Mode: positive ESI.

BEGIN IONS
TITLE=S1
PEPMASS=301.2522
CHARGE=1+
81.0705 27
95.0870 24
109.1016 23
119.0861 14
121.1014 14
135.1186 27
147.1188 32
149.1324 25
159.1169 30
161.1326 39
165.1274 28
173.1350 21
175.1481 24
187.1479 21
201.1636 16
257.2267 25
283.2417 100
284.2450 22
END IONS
Fragment formulas: 283.2417 C21H31+, 161.1326 C12H17+. Ion formula C21H33O+; adduct and structure open. (p = 1.00). tR 3.9 min.

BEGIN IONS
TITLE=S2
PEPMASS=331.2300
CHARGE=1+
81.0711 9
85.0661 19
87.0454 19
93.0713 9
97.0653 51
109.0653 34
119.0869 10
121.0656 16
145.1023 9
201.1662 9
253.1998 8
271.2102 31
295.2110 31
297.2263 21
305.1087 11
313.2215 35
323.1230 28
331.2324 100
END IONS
Fragments: 313.2215 C18H33O2S+, 97.0653 C6H9O+. Ion formula probably C18H35O3S+. (p = 0.57). tR 4.0 min.

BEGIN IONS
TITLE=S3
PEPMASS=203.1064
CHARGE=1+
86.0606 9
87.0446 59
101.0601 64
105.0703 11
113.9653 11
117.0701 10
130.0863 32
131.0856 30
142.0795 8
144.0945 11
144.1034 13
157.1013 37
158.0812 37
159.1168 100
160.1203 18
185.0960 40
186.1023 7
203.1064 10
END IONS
Ion formula C13H15O2+; adduct and structure open. (p = 0.99). tR 4.0 min.

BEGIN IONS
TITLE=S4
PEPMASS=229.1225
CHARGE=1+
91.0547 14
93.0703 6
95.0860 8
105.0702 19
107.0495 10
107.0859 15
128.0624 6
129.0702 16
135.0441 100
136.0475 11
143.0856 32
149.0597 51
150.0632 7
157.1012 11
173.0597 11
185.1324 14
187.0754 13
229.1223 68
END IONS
Fragment formulas: 149.0597 C9H9O2+, 143.0856 C11H11+, 135.0441 C8H7O2+, 105.0702 C8H9+. Ion formula C15H17O2+; adduct and structure open. (p = 0.99). tR 4.1 min.

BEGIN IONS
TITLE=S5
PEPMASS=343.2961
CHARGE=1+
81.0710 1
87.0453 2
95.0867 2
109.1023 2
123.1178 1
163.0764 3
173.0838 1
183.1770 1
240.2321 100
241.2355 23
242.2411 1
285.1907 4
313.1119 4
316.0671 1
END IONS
Ion formula C19H39N2O3+; adduct and structure open. Class: Carboxylic acids and derivatives. (p = 1.00). tR 4.3 min.

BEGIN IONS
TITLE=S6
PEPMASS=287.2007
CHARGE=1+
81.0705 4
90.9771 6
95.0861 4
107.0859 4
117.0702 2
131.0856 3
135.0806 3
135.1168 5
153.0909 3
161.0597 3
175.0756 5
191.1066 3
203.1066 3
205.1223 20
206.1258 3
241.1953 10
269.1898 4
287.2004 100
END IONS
Main product ions: 241.1953 C18H25+, 205.1223 C13H17O2+, 175.0756 C11H11O2+, 135.1168 C10H15+, 107.0859 C8H11+, 95.0861 C7H11+. Ion formula C19H27O2+; adduct and structure open. (p = 0.99). tR 4.3 min.
Ranked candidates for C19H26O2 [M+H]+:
  13% CC1(C)CCCC2(C)C3CC4OC(=O)C=C4C=C3CCC12
  87% none of these

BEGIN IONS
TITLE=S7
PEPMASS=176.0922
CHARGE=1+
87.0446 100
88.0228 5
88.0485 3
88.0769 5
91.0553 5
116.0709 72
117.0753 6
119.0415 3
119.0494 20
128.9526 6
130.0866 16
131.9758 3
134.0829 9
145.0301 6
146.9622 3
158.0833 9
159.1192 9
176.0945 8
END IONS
Likely formula C7H13NO4 ([M+H]+, ion C7H14NO4+). Class: Carboxylic acids and derivatives. (p = 0.98). tR 4.3 min.

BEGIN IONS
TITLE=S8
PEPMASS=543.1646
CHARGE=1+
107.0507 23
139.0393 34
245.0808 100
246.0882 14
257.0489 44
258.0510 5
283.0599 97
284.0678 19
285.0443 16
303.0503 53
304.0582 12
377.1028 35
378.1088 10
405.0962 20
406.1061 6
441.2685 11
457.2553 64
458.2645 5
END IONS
No confident match or formula. tR 4.3 min.

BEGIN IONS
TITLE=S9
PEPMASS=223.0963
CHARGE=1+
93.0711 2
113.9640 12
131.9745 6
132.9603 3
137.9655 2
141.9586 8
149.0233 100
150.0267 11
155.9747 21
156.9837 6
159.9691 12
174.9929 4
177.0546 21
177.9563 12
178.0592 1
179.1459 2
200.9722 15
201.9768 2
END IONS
C12H14O4, seen as [M+H]+; assigned to Diethyl phthalate, CCOC(=O)c1ccccc1C(=O)OCC. Class: Benzene and substituted derivatives. (p = 0.94). tR 4.4 min.
Ranked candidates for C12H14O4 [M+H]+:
  94% Diethyl phthalate, CCOC(=O)c1ccccc1C(=O)OCC
  6% none of these

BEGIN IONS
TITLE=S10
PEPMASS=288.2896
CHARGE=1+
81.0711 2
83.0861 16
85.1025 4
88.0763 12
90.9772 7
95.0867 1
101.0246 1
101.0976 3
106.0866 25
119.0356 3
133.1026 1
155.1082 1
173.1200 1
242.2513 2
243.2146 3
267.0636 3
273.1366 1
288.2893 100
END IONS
Ion formula C17H38NO2+; adduct and structure open. (p = 0.97). tR 4.5 min.

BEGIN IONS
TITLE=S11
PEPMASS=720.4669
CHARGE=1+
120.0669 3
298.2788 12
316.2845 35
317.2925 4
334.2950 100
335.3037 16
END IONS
Unassigned. tR 4.5 min.

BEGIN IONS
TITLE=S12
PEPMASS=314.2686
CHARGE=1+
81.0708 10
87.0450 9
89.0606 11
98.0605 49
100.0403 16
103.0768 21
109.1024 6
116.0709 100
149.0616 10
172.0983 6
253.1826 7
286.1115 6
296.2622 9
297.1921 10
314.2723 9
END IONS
Fragment formulas: 116.0709 C5H10NO2+, 100.0403 C4H6NO2+, 98.0605 C5H8NO+, 81.0708 C6H9+. Ion formula C18H36NO3+; adduct and structure open. (p = 0.99). tR 4.6 min.

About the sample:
Sample origin: Zea mays
Acquired on: Q-Exactive
Study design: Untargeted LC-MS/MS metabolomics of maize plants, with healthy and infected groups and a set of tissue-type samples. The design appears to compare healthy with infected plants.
Method: Q-Exactive LC-MS/MS
Study: 3D-Maize I
Accession: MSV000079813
